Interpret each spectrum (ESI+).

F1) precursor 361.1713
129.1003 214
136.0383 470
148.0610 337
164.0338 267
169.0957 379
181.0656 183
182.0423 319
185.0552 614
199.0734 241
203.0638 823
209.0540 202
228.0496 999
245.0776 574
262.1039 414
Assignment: Likely formula C14H24N4O7 ([M+H]+, ion C14H25N4O7+). Eluted at 73 s.
Candidates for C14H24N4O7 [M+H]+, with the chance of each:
- Val-Asn-Glu, CC(C)C(N)C(=O)NC(CC(N)=O)C(=O)NC(CCC(=O)O)C(=O)O, p=47%
- other, p=53%
Peak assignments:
- 136.0383 C7H6NO2+
- 164.0338 C8H6NO3+
- 169.0957 C8H13N2O2+
- 185.0552 C7H9N2O4+
- 199.0734 C11H9N3O+•
- 228.0496 C9H10NO6+

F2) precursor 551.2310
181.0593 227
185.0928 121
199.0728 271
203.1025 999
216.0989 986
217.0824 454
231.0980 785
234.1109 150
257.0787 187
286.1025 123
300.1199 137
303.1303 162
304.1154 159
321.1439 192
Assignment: Likely formula C20H34N6O12 ([M+H]+, ion C20H35N6O12+). Eluted at 60 s.
Candidates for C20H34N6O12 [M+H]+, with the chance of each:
- CC(O)C(N)C(=O)NC(CCC(=O)O)C(=O)NC(CO)C(=O)NC(CCC(N)=O)C(=O)NC(CO)C(=O)O (in silico), p=15%
- other, p=85%
Peak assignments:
- 199.0728 C9H7N6+
- 217.0824 C9H9N6O+
- 234.1109 C13H16NO3+
- 257.0787 C13H11N3O3+•
- 286.1025 C11H16N3O6+
- 304.1154 C13H20O8+•
- 321.1439 C16H21N2O5+

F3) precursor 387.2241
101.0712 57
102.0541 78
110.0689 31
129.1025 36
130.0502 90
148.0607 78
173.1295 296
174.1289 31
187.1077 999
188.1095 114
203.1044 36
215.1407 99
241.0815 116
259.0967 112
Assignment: Likely formula C17H30N4O6 ([M+H]+, ion C17H31N4O6+). Eluted at 125 s.
Candidates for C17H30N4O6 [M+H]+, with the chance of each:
- CCC(C)C(NC(=O)C(N)CO)C(=O)N1CCCC1C(=O)NC(C)C(=O)O (in silico), p=8%
- CC(C)CC(NC(=O)C(N)CO)C(=O)N1CCCC1C(=O)NC(C)C(=O)O (in silico), p=7%
- CC(NC(=O)C1CCCN1C(=O)C(NC(=O)C(N)C(C)O)C(C)C)C(=O)O (in silico), p=3%
- other, p=82%
Peak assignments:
- 101.0712 C4H9N2O+
- 102.0541 C4H8NO2+
- 130.0502 C5H8NO3+
- 148.0607 C5H10NO4+
- 187.1077 C8H15N2O3+
- 241.0815 C10H13N2O5+

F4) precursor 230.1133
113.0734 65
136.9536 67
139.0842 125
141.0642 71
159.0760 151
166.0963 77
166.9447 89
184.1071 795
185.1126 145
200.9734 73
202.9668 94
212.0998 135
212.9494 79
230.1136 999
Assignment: Ion formula C9H16N3O4+; adduct and structure open. Eluted at 147 s.
Peak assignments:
- 159.0760 C6H11N2O3+ (C3H5NO lost)
- 166.0963 C8H12N3O+ (CH2O2 + H2O lost)
- 184.1071 C8H14N3O2+ (CH2O2 lost)
- 230.1136 C9H16N3O4+ (precursor)

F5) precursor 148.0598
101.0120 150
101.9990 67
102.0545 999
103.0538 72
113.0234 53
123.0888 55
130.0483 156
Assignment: Ion formula C5H10NO4+; adduct and structure open. Possibly formed in the source. Eluted at 66 s.
Peak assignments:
- 102.0545 C4H8NO2+ (CH2O2 lost)
- 113.0234 C5H5O3+ (H2O + NH3 lost)

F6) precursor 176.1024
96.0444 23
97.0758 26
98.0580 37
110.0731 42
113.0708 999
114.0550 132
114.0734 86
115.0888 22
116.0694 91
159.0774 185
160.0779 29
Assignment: Putatively Citrulline (C6H13N3O3, [M+H]+): NC(=O)NCCCC(N)C(=O)O. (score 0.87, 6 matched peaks). Eluted at 63 s.
Peak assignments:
- 96.0444 C5H6NO+ (CH8N2O2 lost)
- 97.0758 C5H9N2+ (CH5NO3 lost)
- 113.0708 C5H9N2O+ (CH5NO2 lost)
- 114.0550 C5H8NO2+ (CH6N2O lost)
- 116.0694 C5H10NO2+ (CH4N2O lost)

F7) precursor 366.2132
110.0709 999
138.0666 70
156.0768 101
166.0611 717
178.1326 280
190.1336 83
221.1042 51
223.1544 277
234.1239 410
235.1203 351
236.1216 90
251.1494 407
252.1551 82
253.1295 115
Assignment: Likely formula C17H27N5O4 ([M+H]+, ion C17H28N5O4+). Eluted at 99 s.
Candidates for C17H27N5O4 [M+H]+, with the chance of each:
- CC(C)CC(N)C(=O)NC(Cc1cnc[nH]1)C(=O)N1CCCC1C(=O)O, p=47%
- CCC(C)C(N)C(=O)NC(Cc1cnc[nH]1)C(=O)N1CCCC1C(=O)O, p=11%
- other, p=42%
Peak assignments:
- 110.0709 C5H8N3+
- 138.0666 C6H8N3O+
- 156.0768 C6H10N3O2+
- 166.0611 C7H8N3O2+
- 178.1326 C10H16N3+
- 190.1336 C11H16N3+
- 223.1544 C11H19N4O+
- 234.1239 C12H16N3O2+
- 235.1203 C13H17NO3+•
- 251.1494 C12H19N4O2+
- 253.1295 C11H17N4O3+

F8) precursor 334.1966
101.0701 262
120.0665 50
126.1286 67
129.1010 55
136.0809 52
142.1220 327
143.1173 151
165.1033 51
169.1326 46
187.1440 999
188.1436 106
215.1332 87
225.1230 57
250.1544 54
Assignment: Likely formula C14H27N3O6 ([M+H]+, ion C14H28N3O6+). Eluted at 129 s.
Candidates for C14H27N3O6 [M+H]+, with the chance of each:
- Leu-Thr-Thr, CC(C)CC(N)C(=O)NC(C(=O)NC(C(=O)O)C(C)O)C(C)O, p=9%
- Ile-Thr-Thr, CCC(C)C(N)C(=O)NC(C(=O)NC(C(=O)O)C(C)O)C(C)O, p=4%
- Thr-Ile-Thr, CCC(C)C(NC(=O)C(N)C(C)O)C(=O)NC(C(=O)O)C(C)O, p=4%
- other, p=83%
Peak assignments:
- 101.0701 C4H9N2O+
- 129.1010 C6H13N2O+
- 142.1220 C8H16NO+
- 143.1173 C7H15N2O+
- 169.1326 C9H17N2O+
- 187.1440 C9H19N2O2+
- 188.1436 C13H18N+
- 225.1230 C11H17N2O3+
- 250.1544 C13H20N3O2+ (CH8O4 lost)

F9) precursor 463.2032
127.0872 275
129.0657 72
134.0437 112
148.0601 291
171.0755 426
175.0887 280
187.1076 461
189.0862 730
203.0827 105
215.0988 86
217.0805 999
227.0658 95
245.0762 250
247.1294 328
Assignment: Likely formula C18H30N4O10 ([M+H]+, ion C18H31N4O10+). Eluted at 107 s.
Candidates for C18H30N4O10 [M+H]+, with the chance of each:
- CC(C)C(NC(=O)C(CC(=O)O)NC(=O)C(N)C(C)O)C(=O)NC(CCC(=O)O)C(=O)O (in silico), p=10%
- other, p=90%
Peak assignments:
- 127.0872 C6H11N2O+
- 129.0657 C5H9N2O2+
- 134.0437 C4H8NO4+
- 148.0601 C5H10NO4+
- 171.0755 C7H11N2O3+
- 187.1076 C8H15N2O3+
- 189.0862 C7H13N2O4+
- 215.0988 C4H15N4O6+
- 217.0805 C8H13N2O5+
- 227.0658 C9H11N2O5+
- 245.0762 C9H13N2O6+

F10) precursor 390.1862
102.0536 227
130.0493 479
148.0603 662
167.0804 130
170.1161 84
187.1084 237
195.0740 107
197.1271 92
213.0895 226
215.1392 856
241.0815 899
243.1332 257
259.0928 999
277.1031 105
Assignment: Likely formula C16H27N3O8 ([M+H]+, ion C16H28N3O8+). Class: Polypeptides. Eluted at 128 s.
Candidates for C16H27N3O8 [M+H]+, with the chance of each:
- Ile-Glu-Glu, CCC(C)C(N)C(=O)NC(CCC(=O)O)C(=O)NC(CCC(=O)O)C(=O)O, p=8%
- Leu-Glu-Glu, CC(C)CC(N)C(=O)NC(CCC(=O)O)C(=O)NC(CCC(=O)O)C(=O)O, p=8%
- other, p=84%
Peak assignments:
- 130.0493 C5H8NO3+
- 148.0603 C5H10NO4+
- 167.0804 C8H11N2O2+
- 170.1161 C9H16NO2+
- 197.1271 C10H17N2O2+
- 213.0895 C14H13O2+
- 215.1392 C10H19N2O3+
- 241.0815 C10H13N2O5+
- 243.1332 C11H19N2O4+
- 259.0928 C10H15N2O6+
- 277.1031 C10H17N2O7+

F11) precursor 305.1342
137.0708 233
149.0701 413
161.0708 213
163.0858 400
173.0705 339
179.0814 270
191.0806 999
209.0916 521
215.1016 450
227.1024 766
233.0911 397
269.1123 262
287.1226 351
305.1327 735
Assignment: [M+H]+ of C12H20N2O7. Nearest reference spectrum Deoxyfructosazine, OCC(O)C(O)Cc1cnc(C(O)C(O)C(O)CO)cn1; the fit is partial, so an isomer is as likely. Eluted at 73 s.
Peak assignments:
- 137.0708 C7H9N2O+
- 149.0701 C8H9N2O+
- 161.0708 C9H9N2O+
- 163.0858 C9H11N2O+
- 173.0705 C10H9N2O+
- 179.0814 C9H11N2O2+
- 191.0806 C10H11N2O2+
- 209.0916 C10H13N2O3+ (C2H8O4 lost)
- 215.1016 C9H15N2O4+ (C3H6O3 lost)
- 227.1024 C10H15N2O4+ (C2H6O3 lost)
- 233.0911 C12H13N2O3+ (H8O4 lost)
- 269.1123 C12H17N2O5+ (2 H2O lost)
- 287.1226 C12H19N2O6+ (H2O lost)
- 305.1327 C12H21N2O7+ (precursor)

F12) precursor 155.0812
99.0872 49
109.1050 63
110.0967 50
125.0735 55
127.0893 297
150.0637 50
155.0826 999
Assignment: No confident match or formula. Eluted at 127 s.

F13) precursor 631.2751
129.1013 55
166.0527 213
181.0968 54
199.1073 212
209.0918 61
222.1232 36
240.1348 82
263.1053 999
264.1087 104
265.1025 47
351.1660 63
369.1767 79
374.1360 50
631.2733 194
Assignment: Likely formula C26H42N6O10S ([M+H]+, ion C26H43N6O10S+). Class: Polypeptides. Eluted at 107 s.
Candidates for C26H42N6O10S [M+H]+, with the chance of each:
- CS(=O)CCC(NC(=O)C1CCCN1C(=O)C(CCC(=O)O)NC(=O)C(CCCCN)NC(=O)C1CCC(=O)N1)C(=O)O (in silico), p=23%
- other, p=77%
Peak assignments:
- 129.1013 C6H13N2O+
- 166.0527 C5H12NO3S+
- 181.0968 C9H13N2O2+
- 199.1073 C9H15N2O3+
- 209.0918 C10H13N2O3+
- 351.1660 C16H23N4O5+
- 369.1767 C16H25N4O6+
- 631.2733 C26H43N6O10S+ (precursor)

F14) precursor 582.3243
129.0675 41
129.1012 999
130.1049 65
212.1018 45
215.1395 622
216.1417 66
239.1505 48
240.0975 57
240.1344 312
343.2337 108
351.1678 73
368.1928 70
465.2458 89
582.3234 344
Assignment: Likely formula C26H43N7O8 ([M+H]+, ion C26H44N7O8+). Class: Polypeptides. Eluted at 178 s.
Peak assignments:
- 129.1012 C6H13N2O+
- 212.1018 C9H14N3O3+
- 239.1505 C11H19N4O2+
- 240.1344 C11H18N3O3+
- 343.2337 C16H31N4O4+
- 368.1928 C16H26N5O5+
- 582.3234 C26H44N7O8+ (precursor)

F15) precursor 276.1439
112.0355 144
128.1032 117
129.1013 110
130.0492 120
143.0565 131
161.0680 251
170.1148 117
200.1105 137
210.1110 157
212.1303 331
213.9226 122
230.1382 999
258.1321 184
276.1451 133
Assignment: Ion formula C12H22NO6+; adduct and structure open. Class: Carboxylic acids and derivatives. Eluted at 105 s.
Peak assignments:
- 130.0492 C5H8NO3+
- 210.1110 C11H16NO3+ (CH6O3 lost)
- 230.1382 C11H20NO4+ (CH2O2 lost)
- 258.1321 C12H20NO5+ (H2O lost)
- 276.1451 C12H22NO6+ (precursor)

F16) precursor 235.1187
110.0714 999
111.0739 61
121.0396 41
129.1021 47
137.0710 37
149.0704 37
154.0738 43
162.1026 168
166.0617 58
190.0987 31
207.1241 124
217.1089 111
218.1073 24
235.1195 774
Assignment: Ion formula C11H15N4O2+; adduct and structure open. Eluted at 69 s.
Peak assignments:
- 110.0714 C5H8N3+
- 121.0396 C6H5N2O+
- 162.1026 C9H12N3+ (C2H3NO2 lost)
- 207.1241 C10H15N4O+ (CO lost)
- 235.1195 C11H15N4O2+ (precursor)

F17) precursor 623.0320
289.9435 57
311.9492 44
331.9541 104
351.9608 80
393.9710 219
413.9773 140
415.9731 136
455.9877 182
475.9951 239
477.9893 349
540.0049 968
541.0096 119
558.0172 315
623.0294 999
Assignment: Not annotated. Eluted at 167 s.

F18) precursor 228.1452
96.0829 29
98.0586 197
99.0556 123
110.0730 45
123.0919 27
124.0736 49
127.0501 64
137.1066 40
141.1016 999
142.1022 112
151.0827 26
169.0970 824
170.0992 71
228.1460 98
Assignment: Likely formula C9H17N5O2 ([M+H]+, ion C9H18N5O2+). Eluted at 62 s.
Candidates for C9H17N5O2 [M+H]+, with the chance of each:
- CC1NC(=O)C(CCCNC(=N)N)NC1=O (in silico), p=15%
- other, p=85%
Peak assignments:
- 99.0556 C4H7N2O+
- 127.0501 C5H7N2O2+
- 137.1066 C8H13N2+ (CH5N3O2 lost)
- 141.1016 C7H13N2O+ (C2H5N3O lost)
- 169.0970 C8H13N2O2+ (CH5N3 lost)
- 228.1460 C9H18N5O2+ (precursor)

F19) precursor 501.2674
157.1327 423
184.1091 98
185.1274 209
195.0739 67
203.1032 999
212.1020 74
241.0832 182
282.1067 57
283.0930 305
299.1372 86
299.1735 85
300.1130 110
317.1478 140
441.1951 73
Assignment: Likely formula C21H36N6O8 ([M+H]+, ion C21H37N6O8+). Class: Polypeptides. Eluted at 148 s.
Candidates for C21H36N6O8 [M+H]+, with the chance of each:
- CC(C)CC(NC(=O)C(C)N)C(=O)NC(CC(N)=O)C(=O)N1CCCC1C(=O)NC(CO)C(=O)O (in silico), p=7%
- CCC(C)C(NC(=O)C(C)N)C(=O)NC(CC(N)=O)C(=O)N1CCCC1C(=O)NC(CO)C(=O)O (in silico), p=4%
- other, p=89%
Peak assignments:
- 157.1327 C8H17N2O+
- 185.1274 C9H17N2O2+
- 203.1032 C9H11N6+
- 212.1020 C9H14N3O3+
- 241.0832 C11H9N6O+
- 282.1067 C12H16N3O5+
- 299.1735 C18H23N2O2+
- 300.1130 C7H18N5O8+
- 441.1951 C19H29N4O8+ (C2H8N2 lost)

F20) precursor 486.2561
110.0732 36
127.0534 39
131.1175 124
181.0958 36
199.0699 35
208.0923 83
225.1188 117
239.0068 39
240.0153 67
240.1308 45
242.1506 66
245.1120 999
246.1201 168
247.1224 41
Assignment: Likely formula C21H35N5O8 ([M+H]+, ion C21H36N5O8+). Eluted at 161 s.
Candidates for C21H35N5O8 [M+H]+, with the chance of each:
- CC(C)CC(N)C(=O)NC(CCC(N)=O)C(=O)N1CCCC1C(=O)NC(CCC(=O)O)C(=O)O (in silico), p=10%
- CCC(C)C(N)C(=O)NC(CCC(N)=O)C(=O)N1CCCC1C(=O)NC(CCC(=O)O)C(=O)O (in silico), p=7%
- other, p=83%
Peak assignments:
- 131.1175 C6H15N2O+
- 208.0923 C6H14N3O5+
- 225.1188 C6H17N4O5+
- 245.1120 C10H17N2O5+

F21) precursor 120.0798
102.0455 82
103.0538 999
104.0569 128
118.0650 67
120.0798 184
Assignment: Ion formula C8H10N+; adduct and structure open. Eluted at 151 s.
Peak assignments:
- 103.0538 C8H7+ (NH3 lost)
- 120.0798 C8H10N+ (precursor)

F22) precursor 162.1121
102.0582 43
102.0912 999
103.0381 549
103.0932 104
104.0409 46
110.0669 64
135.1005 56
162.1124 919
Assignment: Ion formula C7H16NO3+; adduct and structure open. Class: Organonitrogen compounds. Eluted at 56 s.
Peak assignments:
- 102.0912 C5H12NO+ (C2H4O2 lost)
- 103.0381 C4H7O3+ (C3H9N lost)
- 135.1005 C6H15O3+ (HCN lost)
- 162.1124 C7H16NO3+ (precursor)

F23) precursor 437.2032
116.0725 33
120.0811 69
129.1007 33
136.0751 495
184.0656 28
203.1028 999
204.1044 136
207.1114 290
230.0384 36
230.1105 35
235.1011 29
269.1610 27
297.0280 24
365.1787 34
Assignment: Likely formula C20H28N4O7 ([M+H]+, ion C20H29N4O7+). Eluted at 158 s.
Candidates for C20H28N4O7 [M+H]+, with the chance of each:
- CC(N)C(=O)NC(Cc1ccc(O)cc1)C(=O)N1CCCC1C(=O)NC(CO)C(=O)O (in silico), p=21%
- other, p=79%
Peak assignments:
- 120.0811 C8H10N+
- 136.0751 C8H10NO+
- 203.1028 C8H15N2O4+
- 207.1114 C11H15N2O2+

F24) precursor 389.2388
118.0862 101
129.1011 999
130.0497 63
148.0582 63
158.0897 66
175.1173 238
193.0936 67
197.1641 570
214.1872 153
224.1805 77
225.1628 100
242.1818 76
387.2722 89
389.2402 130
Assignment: Likely formula C17H32N4O6 ([M+H]+, ion C17H33N4O6+). Class: Polypeptides. Eluted at 70 s.
Candidates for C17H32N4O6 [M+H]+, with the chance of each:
- Lys-Leu-Glu, CC(C)CC(NC(=O)C(N)CCCCN)C(=O)NC(CCC(=O)O)C(=O)O, p=8%
- Lys-Ile-Glu, CCC(C)C(NC(=O)C(N)CCCCN)C(=O)NC(CCC(=O)O)C(=O)O, p=6%
- other, p=86%
Peak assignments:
- 118.0862 C5H12NO2+
- 129.1011 C6H13N2O+
- 130.0497 C5H8NO3+
- 197.1641 C11H21N2O+
- 389.2402 C17H33N4O6+ (precursor)

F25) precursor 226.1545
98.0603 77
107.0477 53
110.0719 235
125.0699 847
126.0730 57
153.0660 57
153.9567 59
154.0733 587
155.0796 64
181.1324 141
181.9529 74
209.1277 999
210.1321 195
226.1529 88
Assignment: Likely formula C11H19N3O2 ([M+H]+, ion C11H20N3O2+). Eluted at 94 s.
Candidates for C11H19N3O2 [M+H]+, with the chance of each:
- NCCCCC1NC(=O)C2CCCN2C1=O, p=39%
- other, p=61%
Peak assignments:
- 98.0603 C5H8NO+
- 125.0699 C6H9N2O+
- 153.0660 C7H9N2O2+ (C4H11N lost)
- 154.0733 C7H10N2O2+•
- 181.1324 C10H17N2O+ (CH3NO lost)
- 209.1277 C11H17N2O2+ (NH3 lost)
- 226.1529 C11H20N3O2+ (precursor)

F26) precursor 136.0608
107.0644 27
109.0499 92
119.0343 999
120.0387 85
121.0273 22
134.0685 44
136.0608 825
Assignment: Ion formula C5H6N5+; adduct and structure open. Eluted at 65 s.
Peak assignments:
- 109.0499 C4H5N4+ (HCN lost)
- 119.0343 C5H3N4+ (NH3 lost)
- 136.0608 C5H6N5+ (precursor)

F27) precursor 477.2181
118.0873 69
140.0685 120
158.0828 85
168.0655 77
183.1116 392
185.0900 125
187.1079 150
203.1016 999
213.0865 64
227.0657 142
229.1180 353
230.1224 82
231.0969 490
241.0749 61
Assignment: Likely formula C19H32N4O10 ([M+H]+, ion C19H33N4O10+). Eluted at 157 s.
Candidates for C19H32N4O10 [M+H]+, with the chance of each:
- CC(C)C(NC(=O)C(CCC(=O)O)NC(=O)C(CCC(=O)O)NC(=O)C(N)C(C)O)C(=O)O (in silico), p=14%
- other, p=86%
Peak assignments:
- 140.0685 C5H8N4O+•
- 168.0655 C8H10NO3+
- 183.1116 C9H15N2O2+
- 187.1079 C8H15N2O3+
- 203.1016 C8H15N2O4+
- 213.0865 C9H13N2O4+
- 227.0657 C9H11N2O5+
- 229.1180 C10H17N2O4+
- 231.0969 C9H15N2O5+
- 241.0749 C17H9N2+

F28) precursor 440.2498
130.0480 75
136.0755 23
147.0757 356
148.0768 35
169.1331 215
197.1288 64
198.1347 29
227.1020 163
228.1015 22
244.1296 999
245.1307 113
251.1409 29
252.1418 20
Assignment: Likely formula C20H33N5O6 ([M+H]+, ion C20H34N5O6+). Eluted at 121 s.
Candidates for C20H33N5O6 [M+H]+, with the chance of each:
- CC(C)C(NC(=O)C1CCCN1)C(=O)N1CCCC1C(=O)NC(CCC(N)=O)C(=O)O (in silico), p=24%
- other, p=76%
Peak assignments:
- 147.0757 C5H11N2O3+
- 169.1331 C9H17N2O+
- 197.1288 C10H17N2O2+
- 227.1020 C10H15N2O4+

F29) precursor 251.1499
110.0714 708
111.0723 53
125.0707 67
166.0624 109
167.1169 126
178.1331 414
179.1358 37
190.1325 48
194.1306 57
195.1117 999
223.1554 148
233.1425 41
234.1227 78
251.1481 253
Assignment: Ion formula C12H19N4O2+; adduct and structure open. Class: Carboxylic acids and derivatives. Eluted at 99 s.
Peak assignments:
- 110.0714 C5H8N3+
- 125.0707 C6H9N2O+
- 167.1169 C9H15N2O+ (C3H4N2O lost)
- 178.1331 C10H16N3+ (C2H3NO2 lost)
- 190.1325 C11H16N3+ (CH3NO2 lost)
- 195.1117 C10H15N2O2+ (C2H4N2 lost)
- 223.1554 C11H19N4O+ (CO lost)
- 234.1227 C12H16N3O2+ (NH3 lost)
- 251.1481 C12H19N4O2+ (precursor)

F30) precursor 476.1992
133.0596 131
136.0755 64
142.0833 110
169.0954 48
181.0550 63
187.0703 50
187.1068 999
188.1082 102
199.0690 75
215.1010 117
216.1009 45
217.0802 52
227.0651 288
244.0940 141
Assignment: Ion formula C18H30N5O10+; adduct and structure open. Class: Polypeptides. Eluted at 101 s.
Peak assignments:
- 133.0596 C4H9N2O3+
- 136.0755 C8H10NO+
- 187.0703 C7H11N2O4+
- 187.1068 C8H15N2O3+
- 215.1010 C7H13N5O3+•
- 216.1009 C13H14NO2+
- 227.0651 C9H11N2O5+

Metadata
Source: Cutibacterium acnes
Instrument: maXis
Treatment: monoculture
Medium: BHI broth, anaerobic
Material: culture supernatant
Extract: methanol-water (4:1)
Time: day 11
Strain: KPA171202
Title: C.acnes and S.aureus BHI coculture
MassIVE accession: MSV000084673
